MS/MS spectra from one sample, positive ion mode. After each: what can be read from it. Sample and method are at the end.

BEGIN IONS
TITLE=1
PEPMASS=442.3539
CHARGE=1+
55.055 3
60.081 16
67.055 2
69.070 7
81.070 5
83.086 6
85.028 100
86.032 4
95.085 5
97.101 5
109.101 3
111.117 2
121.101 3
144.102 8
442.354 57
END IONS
CAR 18:1;O, C25H47NO5, [M+H]+; acylcarnitine by its class-specific fragments. RT = 4.6 min.
Peaks: 60.081: C3H10N+; 69.070: C5H9+; 81.070: C6H9+; 83.086: C6H11+; 85.028: C4H5O2+; 95.085: C7H11+; 97.101: C7H13+; 144.102: C7H14NO2+; 442.354: precursor

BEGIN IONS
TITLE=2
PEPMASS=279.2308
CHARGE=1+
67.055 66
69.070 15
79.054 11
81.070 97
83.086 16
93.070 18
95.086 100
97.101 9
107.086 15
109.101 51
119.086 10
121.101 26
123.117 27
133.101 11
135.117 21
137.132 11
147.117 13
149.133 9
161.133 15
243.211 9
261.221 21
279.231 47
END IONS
Ion formula C18H31O2+; adduct and structure open. RT = 4.6 min.
Peaks: 67.055: C5H7+; 69.070: C5H9+; 79.054: C6H7+; 81.070: C6H9+; 83.086: C6H11+; 93.070: C7H9+; 95.086: C7H11+; 97.101: C7H13+; 107.086: C8H11+; 109.101: C8H13+; 119.086: C9H11+; 123.117: C9H15+; 133.101: C10H13+; 135.117: C10H15+; 137.132: C10H17+; 147.117: C11H15+; 149.133: C11H17+; 161.133: C12H17+; 243.211: C18H27+ (loss of 2 H2O); 261.221: C18H29O+ (loss of H2O); 279.231: precursor

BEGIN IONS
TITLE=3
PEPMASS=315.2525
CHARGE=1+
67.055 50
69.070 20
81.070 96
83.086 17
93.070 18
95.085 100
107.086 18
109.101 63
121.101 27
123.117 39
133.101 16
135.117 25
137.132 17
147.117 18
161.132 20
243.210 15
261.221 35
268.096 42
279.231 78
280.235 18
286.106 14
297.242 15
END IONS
Likely formula C18H34O4 ([M+H]+, ion C18H35O4+). RT = 4.7 min.
Peaks: 67.055: C5H7+; 69.070: C5H9+; 81.070: C6H9+; 83.086: C6H11+; 93.070: C7H9+; 95.085: C7H11+; 107.086: C8H11+; 109.101: C8H13+; 123.117: C9H15+; 133.101: C10H13+; 135.117: C10H15+; 137.132: C10H17+; 147.117: C11H15+; 161.132: C12H17+; 243.210: C18H27+ (loss of H8O4); 261.221: C18H29O+ (loss of 3 H2O); 279.231: C18H31O2+ (loss of 2 H2O); 297.242: C18H33O3+ (loss of H2O)
Candidates for C18H34O4 [M+H]+, with the chance of each: 18-hydroxy-(9,10)-epoxy-octadecanoate, O=C(O)CCCCCCCC1OC1CCCCCCCCO, p=10%; something else, p=90%

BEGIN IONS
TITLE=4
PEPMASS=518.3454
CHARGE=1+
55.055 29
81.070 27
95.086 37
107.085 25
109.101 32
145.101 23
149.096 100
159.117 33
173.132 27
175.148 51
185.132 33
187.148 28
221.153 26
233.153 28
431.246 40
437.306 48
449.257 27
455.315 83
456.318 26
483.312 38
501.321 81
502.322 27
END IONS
Likely formula C30H44O6 ([M+NH4]+, ion C30H48NO6+). RT = 4.7 min.
Peaks: 55.055: C4H7+; 81.070: C6H9+; 95.086: C7H11+; 107.085: C8H11+; 109.101: C8H13+; 145.101: C11H13+; 149.096: C10H13O+; 159.117: C12H15+; 173.132: C13H17+; 175.148: C13H19+; 185.132: C14H17+; 187.148: C14H19+; 221.153: C14H21O2+; 233.153: C15H21O2+; 431.246: C25H35O6+ (loss of C5H13N); 437.306: C29H41O3+ (loss of CH7NO3); 455.315: C29H43O4+ (loss of CH5NO2); 483.312: C30H43O5+ (loss of H2O + NH3); 501.321: C30H45O6+ (loss of NH3)

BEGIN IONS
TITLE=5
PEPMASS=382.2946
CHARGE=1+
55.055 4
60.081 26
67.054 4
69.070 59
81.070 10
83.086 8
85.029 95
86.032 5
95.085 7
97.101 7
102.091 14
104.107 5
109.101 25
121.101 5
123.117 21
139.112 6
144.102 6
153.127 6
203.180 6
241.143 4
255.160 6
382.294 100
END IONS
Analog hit: CAR 18:2 | [M+H]+ | delta -42.0470 | -C3H6. So [M+H]+ of C22H39NO4. Treat the relationship as a lead only. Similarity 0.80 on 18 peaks. RT = 4.7 min.
Peaks: 55.055: C4H7+; 60.081: C3H10N+; 67.054: C5H7+; 69.070: C5H9+; 81.070: C6H9+; 83.086: C6H11+; 85.029: C4H5O2+; 95.085: C7H11+; 97.101: C7H13+; 109.101: C8H13+; 123.117: C9H15+; 144.102: C7H14NO2+; 203.180: C15H23+; 382.294: precursor

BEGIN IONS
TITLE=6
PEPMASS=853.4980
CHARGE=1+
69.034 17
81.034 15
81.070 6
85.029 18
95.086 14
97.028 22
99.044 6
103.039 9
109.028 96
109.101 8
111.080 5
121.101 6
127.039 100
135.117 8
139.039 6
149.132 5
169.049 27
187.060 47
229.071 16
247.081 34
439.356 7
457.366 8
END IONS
Likely formula C45H72O15 ([M+H]+, ion C45H73O15+). RT = 4.7 min.
Peaks: 69.034: C4H5O+; 81.034: C5H5O+; 81.070: C6H9+; 85.029: C4H5O2+; 95.086: C7H11+; 97.028: C5H5O2+; 99.044: C5H7O2+; 103.039: C4H7O3+; 109.028: C6H5O2+; 109.101: C8H13+; 111.080: C7H11O+; 127.039: C6H7O3+; 135.117: C10H15+; 139.039: C7H7O3+; 149.132: C11H17+; 169.049: C8H9O4+; 187.060: C8H11O5+; 229.071: C10H13O6+; 247.081: C10H15O7+; 439.356: C30H47O2+; 457.366: C30H49O3+

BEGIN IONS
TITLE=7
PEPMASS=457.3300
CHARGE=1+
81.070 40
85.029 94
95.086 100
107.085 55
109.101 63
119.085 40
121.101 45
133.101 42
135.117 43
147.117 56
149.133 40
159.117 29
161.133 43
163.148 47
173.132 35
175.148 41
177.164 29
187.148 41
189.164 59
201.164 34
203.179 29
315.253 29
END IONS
Ion formula C29H45O4+; adduct and structure open. RT = 4.7 min.
Peaks: 81.070: C6H9+; 85.029: C4H5O2+; 95.086: C7H11+; 107.085: C8H11+; 109.101: C8H13+; 119.085: C9H11+; 133.101: C10H13+; 135.117: C10H15+; 147.117: C11H15+; 149.133: C11H17+; 159.117: C12H15+; 161.133: C12H17+; 163.148: C12H19+; 173.132: C13H17+; 175.148: C13H19+; 177.164: C13H21+; 187.148: C14H19+; 189.164: C14H21+; 201.164: C15H21+; 203.179: C15H23+; 315.253: C18H35O4+

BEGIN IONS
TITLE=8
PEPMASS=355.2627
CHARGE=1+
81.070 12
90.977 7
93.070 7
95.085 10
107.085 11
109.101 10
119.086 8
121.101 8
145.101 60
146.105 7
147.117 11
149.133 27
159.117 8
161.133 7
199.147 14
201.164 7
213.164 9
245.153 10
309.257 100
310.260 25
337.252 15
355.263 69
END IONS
Ion formula C24H35O2+; adduct and structure open. Class: Steroids and steroid derivatives. RT = 4.7 min.
Peaks: 81.070: C6H9+; 93.070: C7H9+; 95.085: C7H11+; 107.085: C8H11+; 109.101: C8H13+; 119.086: C9H11+; 145.101: C11H13+; 147.117: C11H15+; 149.133: C11H17+; 159.117: C12H15+; 161.133: C12H17+; 199.147: C15H19+; 201.164: C15H21+; 213.164: C16H21+; 245.153: C16H21O2+; 309.257: C23H33+ (loss of CH2O2); 337.252: C24H33O+ (loss of H2O); 355.263: precursor

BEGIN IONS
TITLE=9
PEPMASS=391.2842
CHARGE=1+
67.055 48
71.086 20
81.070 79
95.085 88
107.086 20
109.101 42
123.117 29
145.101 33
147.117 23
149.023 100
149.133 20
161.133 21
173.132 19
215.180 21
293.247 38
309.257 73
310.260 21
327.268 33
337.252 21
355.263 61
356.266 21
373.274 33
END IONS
Ion formula C24H39O4+; adduct and structure open. RT = 4.8 min.
Peaks: 67.055: C5H7+; 71.086: C5H11+; 81.070: C6H9+; 95.085: C7H11+; 107.086: C8H11+; 109.101: C8H13+; 123.117: C9H15+; 145.101: C11H13+; 147.117: C11H15+; 149.023: C8H5O3+; 149.133: C11H17+; 161.133: C12H17+; 173.132: C13H17+; 215.180: C16H23+; 293.247: C19H33O2+ (loss of C5H6O2); 309.257: C23H33+ (loss of CH6O4); 327.268: C23H35O+ (loss of CH2O2 + H2O); 337.252: C24H33O+ (loss of 3 H2O); 355.263: C24H35O2+ (loss of 2 H2O); 373.274: C24H37O3+ (loss of H2O)

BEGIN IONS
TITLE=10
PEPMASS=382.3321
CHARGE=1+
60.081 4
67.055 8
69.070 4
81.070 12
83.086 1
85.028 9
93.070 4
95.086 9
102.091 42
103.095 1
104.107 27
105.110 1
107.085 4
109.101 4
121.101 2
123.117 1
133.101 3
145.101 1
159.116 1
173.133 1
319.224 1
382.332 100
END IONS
Ion formula C23H44NO3+; adduct and structure open. RT = 4.8 min.
Peaks: 60.081: C3H10N+; 67.055: C5H7+; 69.070: C5H9+; 81.070: C6H9+; 85.028: C4H5O2+; 93.070: C7H9+; 95.086: C7H11+; 102.091: C5H12NO+; 104.107: C5H14NO+; 107.085: C8H11+; 109.101: C8H13+; 133.101: C10H13+; 382.332: precursor

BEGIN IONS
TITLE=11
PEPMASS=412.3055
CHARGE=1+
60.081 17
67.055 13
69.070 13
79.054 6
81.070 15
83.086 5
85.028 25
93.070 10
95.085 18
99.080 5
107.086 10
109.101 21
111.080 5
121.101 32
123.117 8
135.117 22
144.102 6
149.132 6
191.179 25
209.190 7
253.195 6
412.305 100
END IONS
Lipid: CAR 16:2;O (C23H41NO5, [M+H]+). RT = 4.8 min.
Peaks: 60.081: C3H10N+; 67.055: C5H7+; 69.070: C5H9+; 79.054: C6H7+; 81.070: C6H9+; 83.086: C6H11+; 85.028: C4H5O2+; 93.070: C7H9+; 95.085: C7H11+; 99.080: C6H11O+; 107.086: C8H11+; 109.101: C8H13+; 111.080: C7H11O+; 123.117: C9H15+; 135.117: C10H15+; 144.102: C7H14NO2+; 149.132: C11H17+; 191.179: C14H23+; 209.190: C14H25O+; 412.305: precursor

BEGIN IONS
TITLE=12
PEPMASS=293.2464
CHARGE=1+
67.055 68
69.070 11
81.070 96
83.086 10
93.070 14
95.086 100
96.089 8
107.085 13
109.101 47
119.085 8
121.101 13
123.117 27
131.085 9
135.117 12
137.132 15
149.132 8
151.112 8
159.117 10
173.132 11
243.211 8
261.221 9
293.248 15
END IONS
Ion formula C19H33O2+; adduct and structure open. Class: Fatty Acyls. RT = 4.8 min.
Peaks: 67.055: C5H7+; 69.070: C5H9+; 81.070: C6H9+; 83.086: C6H11+; 93.070: C7H9+; 95.086: C7H11+; 107.085: C8H11+; 109.101: C8H13+; 119.085: C9H11+; 123.117: C9H15+; 131.085: C10H11+; 135.117: C10H15+; 137.132: C10H17+; 149.132: C11H17+; 151.112: C10H15O+; 159.117: C12H15+; 243.211: C18H27+ (loss of CH6O2); 261.221: C18H29O+ (loss of CH4O); 293.248: precursor

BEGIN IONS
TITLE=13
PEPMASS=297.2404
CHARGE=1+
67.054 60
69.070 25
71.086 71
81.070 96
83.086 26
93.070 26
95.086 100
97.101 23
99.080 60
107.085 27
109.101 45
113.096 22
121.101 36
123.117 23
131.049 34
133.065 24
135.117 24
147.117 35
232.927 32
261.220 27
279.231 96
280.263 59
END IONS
Ion formula C18H33O3+; adduct and structure open. RT = 4.8 min.
Peaks: 67.054: C5H7+; 69.070: C5H9+; 71.086: C5H11+; 81.070: C6H9+; 83.086: C6H11+; 93.070: C7H9+; 95.086: C7H11+; 97.101: C7H13+; 99.080: C6H11O+; 107.085: C8H11+; 109.101: C8H13+; 113.096: C7H13O+; 123.117: C9H15+; 133.065: C9H9O+; 135.117: C10H15+; 147.117: C11H15+; 261.220: C18H29O+ (loss of 2 H2O); 279.231: C18H31O2+ (loss of H2O)

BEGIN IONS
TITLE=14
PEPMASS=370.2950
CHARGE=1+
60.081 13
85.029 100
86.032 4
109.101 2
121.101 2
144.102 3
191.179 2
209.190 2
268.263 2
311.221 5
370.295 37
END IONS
Lipid: CAR 14:1 (C21H39NO4, [M+H]+). Double-bond position and branching are not determined. RT = 4.9 min.
Peaks: 60.081: C3H10N+; 85.029: C4H5O2+; 311.221: C18H31O4+ (loss of C3H9N); 370.295: precursor

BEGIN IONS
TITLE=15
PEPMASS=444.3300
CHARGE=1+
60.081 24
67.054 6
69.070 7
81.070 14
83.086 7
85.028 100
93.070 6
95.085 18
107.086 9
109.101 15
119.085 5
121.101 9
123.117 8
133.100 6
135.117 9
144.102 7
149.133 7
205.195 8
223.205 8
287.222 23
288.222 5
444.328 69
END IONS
CAR 17:1;O2, C24H45NO6, [M+H]+; acylcarnitine by its class-specific fragments. RT = 4.9 min.
Peaks: 60.081: C3H10N+; 67.054: C5H7+; 69.070: C5H9+; 81.070: C6H9+; 83.086: C6H11+; 85.028: C4H5O2+; 93.070: C7H9+; 95.085: C7H11+; 107.086: C8H11+; 109.101: C8H13+; 119.085: C9H11+; 123.117: C9H15+; 133.100: C10H13+; 135.117: C10H15+; 144.102: C7H14NO2+; 149.133: C11H17+; 205.195: C15H25+; 223.205: C15H27O+; 287.222: C16H31O4+; 444.328: precursor

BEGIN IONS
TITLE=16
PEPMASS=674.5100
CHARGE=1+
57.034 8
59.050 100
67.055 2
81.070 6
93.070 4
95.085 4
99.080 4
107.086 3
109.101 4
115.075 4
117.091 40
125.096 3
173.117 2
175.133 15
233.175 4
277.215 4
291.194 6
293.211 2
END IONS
C33H68O12, seen as [M+NH4]+; assigned to PPG (11), CC(O)COC(C)COC(C)COC(C)COC(C)COC(C)COC(C)COC(C)COC(C)COC(C)COC(C)CO. Class: Organooxygen compounds. RT = 4.9 min.
Peaks: 57.034: C3H5O+; 59.050: C3H7O+; 81.070: C6H9+; 93.070: C7H9+; 95.085: C7H11+; 99.080: C6H11O+; 115.075: C6H11O2+; 117.091: C6H13O2+; 175.133: C9H19O3+; 291.194: C18H27O3+
Candidates for C33H68O12 [M+NH4]+, with the chance of each: PPG (11), CC(O)COC(C)COC(C)COC(C)COC(C)COC(C)COC(C)COC(C)COC(C)COC(C)COC(C)CO, p=91%; something else, p=9%

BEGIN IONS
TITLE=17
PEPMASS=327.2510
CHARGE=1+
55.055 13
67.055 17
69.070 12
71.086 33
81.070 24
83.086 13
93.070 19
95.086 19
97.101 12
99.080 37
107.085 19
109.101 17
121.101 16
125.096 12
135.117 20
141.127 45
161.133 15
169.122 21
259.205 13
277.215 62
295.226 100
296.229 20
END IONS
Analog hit: FA 18:1;O methyl ester | [M+H-H2O]+ | delta +31.9898 | +O2. That gives C19H35O4+. The scaffold is a hypothesis. RT = 4.9 min.
Peaks: 55.055: C4H7+; 67.055: C5H7+; 69.070: C5H9+; 71.086: C5H11+; 81.070: C6H9+; 83.086: C6H11+; 93.070: C7H9+; 95.086: C7H11+; 97.101: C7H13+; 107.085: C8H11+; 109.101: C8H13+; 125.096: C8H13O+; 135.117: C10H15+; 161.133: C12H17+; 169.122: C10H17O2+; 277.215: C18H29O2+ (loss of CH6O2); 295.226: C18H31O3+ (loss of CH4O)

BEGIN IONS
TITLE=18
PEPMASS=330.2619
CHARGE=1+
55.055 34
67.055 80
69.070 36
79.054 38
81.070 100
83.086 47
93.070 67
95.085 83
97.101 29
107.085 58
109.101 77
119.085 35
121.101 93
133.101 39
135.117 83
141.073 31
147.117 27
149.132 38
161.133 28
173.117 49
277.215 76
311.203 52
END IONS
Likely formula C18H32O4 ([M+NH4]+, ion C18H36NO4+). RT = 4.9 min.
Peaks: 55.055: C4H7+; 67.055: C5H7+; 69.070: C5H9+; 79.054: C6H7+; 81.070: C6H9+; 83.086: C6H11+; 93.070: C7H9+; 95.085: C7H11+; 97.101: C7H13+; 107.085: C8H11+; 109.101: C8H13+; 119.085: C9H11+; 133.101: C10H13+; 135.117: C10H15+; 147.117: C11H15+; 149.132: C11H17+; 161.133: C12H17+; 173.117: C9H17O3+; 277.215: C18H29O2+ (loss of 2 H2O + NH3)

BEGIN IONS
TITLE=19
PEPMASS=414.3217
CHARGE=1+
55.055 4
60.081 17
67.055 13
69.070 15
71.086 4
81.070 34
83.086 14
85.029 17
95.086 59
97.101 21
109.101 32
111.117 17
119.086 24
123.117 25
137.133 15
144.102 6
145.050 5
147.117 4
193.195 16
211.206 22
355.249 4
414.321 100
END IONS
Ion formula C23H44NO5+; adduct and structure open. RT = 4.9 min.
Peaks: 55.055: C4H7+; 60.081: C3H10N+; 67.055: C5H7+; 69.070: C5H9+; 71.086: C5H11+; 81.070: C6H9+; 83.086: C6H11+; 85.029: C4H5O2+; 95.086: C7H11+; 97.101: C7H13+; 109.101: C8H13+; 111.117: C8H15+; 119.086: C9H11+; 123.117: C9H15+; 137.133: C10H17+; 144.102: C7H14NO2+; 145.050: C6H9O4+; 147.117: C11H15+; 193.195: C14H25+; 211.206: C14H27O+; 355.249: C20H35O5+ (loss of C3H9N); 414.321: precursor

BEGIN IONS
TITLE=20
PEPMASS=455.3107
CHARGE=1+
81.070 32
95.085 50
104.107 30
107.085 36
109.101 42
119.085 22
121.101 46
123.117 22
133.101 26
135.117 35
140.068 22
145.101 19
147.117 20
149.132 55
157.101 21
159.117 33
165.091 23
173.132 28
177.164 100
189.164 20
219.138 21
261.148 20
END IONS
Ion formula C29H43O4+; adduct and structure open. RT = 4.9 min.
Peaks: 81.070: C6H9+; 95.085: C7H11+; 107.085: C8H11+; 109.101: C8H13+; 119.085: C9H11+; 123.117: C9H15+; 133.101: C10H13+; 135.117: C10H15+; 145.101: C11H13+; 147.117: C11H15+; 149.132: C11H17+; 157.101: C12H13+; 159.117: C12H15+; 165.091: C10H13O2+; 173.132: C13H17+; 177.164: C13H21+; 189.164: C14H21+; 219.138: C14H19O2+; 261.148: C16H21O3+

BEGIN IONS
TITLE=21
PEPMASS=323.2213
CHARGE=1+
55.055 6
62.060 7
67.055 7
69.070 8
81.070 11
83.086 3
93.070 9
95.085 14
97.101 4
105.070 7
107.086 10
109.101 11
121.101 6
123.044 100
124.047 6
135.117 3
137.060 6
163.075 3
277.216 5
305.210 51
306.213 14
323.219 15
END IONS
Ion formula C19H31O4+; adduct and structure open. RT = 4.9 min.
Peaks: 55.055: C4H7+; 67.055: C5H7+; 69.070: C5H9+; 81.070: C6H9+; 93.070: C7H9+; 95.085: C7H11+; 105.070: C8H9+; 107.086: C8H11+; 109.101: C8H13+; 123.044: C7H7O2+; 137.060: C8H9O2+; 277.216: C18H29O2+ (loss of CH2O2); 305.210: C19H29O3+ (loss of H2O); 323.219: precursor

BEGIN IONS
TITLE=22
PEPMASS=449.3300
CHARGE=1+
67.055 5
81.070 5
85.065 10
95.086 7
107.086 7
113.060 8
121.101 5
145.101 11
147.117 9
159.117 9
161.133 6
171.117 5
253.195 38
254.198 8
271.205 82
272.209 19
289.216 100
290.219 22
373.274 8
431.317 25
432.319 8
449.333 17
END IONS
Likely formula C27H44O5 ([M+H]+, ion C27H45O5+). Class: Steroids and steroid derivatives. RT = 5.0 min.
Peaks: 67.055: C5H7+; 81.070: C6H9+; 85.065: C5H9O+; 95.086: C7H11+; 107.086: C8H11+; 113.060: C6H9O2+; 145.101: C11H13+; 147.117: C11H15+; 159.117: C12H15+; 161.133: C12H17+; 171.117: C13H15+; 271.205: C19H27O+; 289.216: C19H29O2+; 373.274: C24H37O3+ (loss of C3H8O2); 431.317: C27H43O4+ (loss of H2O)

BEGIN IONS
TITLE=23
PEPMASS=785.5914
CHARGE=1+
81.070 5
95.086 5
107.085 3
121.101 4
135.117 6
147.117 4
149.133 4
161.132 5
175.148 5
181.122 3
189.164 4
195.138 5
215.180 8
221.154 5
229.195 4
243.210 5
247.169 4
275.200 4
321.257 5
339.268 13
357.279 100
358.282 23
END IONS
Ion formula C48H81O8+; adduct and structure open. Class: Steroids and steroid derivatives. RT = 5.0 min.
Peaks: 81.070: C6H9+; 95.086: C7H11+; 135.117: C10H15+; 149.133: C11H17+; 161.132: C12H17+; 175.148: C13H19+; 189.164: C14H21+; 195.138: C12H19O2+; 215.180: C16H23+; 221.154: C14H21O2+; 243.210: C18H27+; 247.169: C16H23O2+; 321.257: C24H33+; 339.268: C24H35O+; 357.279: C24H37O2+
Candidates for C24H40O4 [2M+H]+, with the chance of each: Hyodeoxycholic acid, CC(CCC(=O)O)C1CCC2C3CC(O)C4CC(O)CCC4(C)C3CCC12C, p=30%; ChenoDeoxyCholic acid, CC(CCC(=O)O)C1CCC2C3C(O)CC4CC(O)CCC4(C)C3CCC12C, p=12%; CC(CCC(=O)O)C1CCC2C3CCC4CC(O)CCC4(C)C3C(O)CC12C, p=4%; something else, p=54%

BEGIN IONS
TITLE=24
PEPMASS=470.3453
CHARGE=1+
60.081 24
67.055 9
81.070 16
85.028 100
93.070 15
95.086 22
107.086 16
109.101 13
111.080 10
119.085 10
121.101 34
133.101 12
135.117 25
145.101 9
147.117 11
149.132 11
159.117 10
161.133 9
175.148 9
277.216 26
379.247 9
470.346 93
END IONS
Fragments are those of a acylcarnitine. Mass fits CAR 19:2;O2, C26H47NO6, as [M+H]+. RT = 5.0 min.
Peaks: 60.081: C3H10N+; 67.055: C5H7+; 81.070: C6H9+; 85.028: C4H5O2+; 93.070: C7H9+; 95.086: C7H11+; 107.086: C8H11+; 109.101: C8H13+; 111.080: C7H11O+; 119.085: C9H11+; 133.101: C10H13+; 135.117: C10H15+; 145.101: C11H13+; 147.117: C11H15+; 149.132: C11H17+; 159.117: C12H15+; 161.133: C12H17+; 175.148: C13H19+; 277.216: C18H29O2+; 470.346: precursor

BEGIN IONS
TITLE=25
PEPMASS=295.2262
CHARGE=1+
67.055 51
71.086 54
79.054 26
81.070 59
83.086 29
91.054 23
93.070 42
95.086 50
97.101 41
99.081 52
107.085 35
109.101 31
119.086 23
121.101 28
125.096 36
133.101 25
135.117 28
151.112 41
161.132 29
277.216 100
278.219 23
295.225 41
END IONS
Ion formula C18H31O3+; adduct and structure open. RT = 5.0 min.
Peaks: 67.055: C5H7+; 71.086: C5H11+; 79.054: C6H7+; 81.070: C6H9+; 83.086: C6H11+; 91.054: C7H7+; 93.070: C7H9+; 95.086: C7H11+; 97.101: C7H13+; 99.081: C6H11O+; 107.085: C8H11+; 109.101: C8H13+; 119.086: C9H11+; 125.096: C8H13O+; 133.101: C10H13+; 135.117: C10H15+; 151.112: C10H15O+; 161.132: C12H17+; 277.216: C18H29O2+ (loss of H2O); 295.225: precursor

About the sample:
Organism: Mus musculus
Instrument: Q Exactive
Preparation in this study: Fecal samples extracted and analysed by C18 reversed-phase UHPLC on a Thermo Q Exactive, positive-mode LC-MS/MS.
Run details: latitude and longitude as deposited: 42.06 N, 87.67 W; method: C18 RP UHPLC, Q Exactive, positive mode; strain: C57BL/6N; medium: regular chow diet; treatment: sleep disruption; material: feces; time: before sleep disruption
Study: ONR MouseStudy
